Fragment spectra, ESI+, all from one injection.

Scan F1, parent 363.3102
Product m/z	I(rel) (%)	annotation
363.309	100	C20H43O5+ (precursor)
195.121	58	C8H19O5+
89.060	25
133.085	21
177.111	15
196.127	7
213.222	6	C14H29O+
257.243	6
169.193	5
319.292	4
85.102	4
301.276	3
113.131	3
127.148	3
107.069	3
151.097	3	C6H15O4+
239.238	2
97.102	2
117.090	2
361.233	2
Call: [M+H]+ of C20H42O5. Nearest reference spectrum 3,6,9,12-Tetraoxatetracosan-1-ol, CCCCCCCCCCCCOCCOCCOCCOCCO; the fit is partial, so an isomer is as likely. Chain isomers are possible. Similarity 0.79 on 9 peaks. Elutes at 6.7 min.

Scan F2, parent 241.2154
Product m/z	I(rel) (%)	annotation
223.204	100	C15H27O+
205.193	73	C15H25+
241.215	34	C15H29O2+ (precursor)
185.154	14	C11H21O2+
167.143	13	C11H19O+
123.116	10	C9H15+
153.127	10	C10H17O+
171.140	10
125.096	10	C8H13O+
135.115	8
109.102	8	C8H13+
149.131	8
224.205	7
181.156	7
121.100	7	C9H13+
83.086	6	C6H11+
163.150	6
143.108	6
93.071	5	C7H9+
97.100	5	C7H13+
85.103	5
139.108	5
206.196	5
97.065	5	C6H9O+
127.145	5
101.056	5
113.128	4
99.076	4
Call: C15H29O2+; most likely C15H28O2 as [M+H]+. No structure assigned. (p = 0.92). Elutes at 6.9 min.

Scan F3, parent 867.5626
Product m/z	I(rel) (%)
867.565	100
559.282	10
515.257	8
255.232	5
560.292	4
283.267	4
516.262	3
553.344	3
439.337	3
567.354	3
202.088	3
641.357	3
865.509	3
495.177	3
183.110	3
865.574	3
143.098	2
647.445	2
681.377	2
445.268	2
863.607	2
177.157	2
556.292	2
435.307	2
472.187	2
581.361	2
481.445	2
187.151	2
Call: Not annotated. Elutes at 6.9 min.

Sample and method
Source: Homo sapiens
Instrument: maXis
Preparation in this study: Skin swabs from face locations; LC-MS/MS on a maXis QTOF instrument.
Time: day 1, 8 hours after first use
Treatment: Colgate facial cleanser
Material: facial skin swab
Title: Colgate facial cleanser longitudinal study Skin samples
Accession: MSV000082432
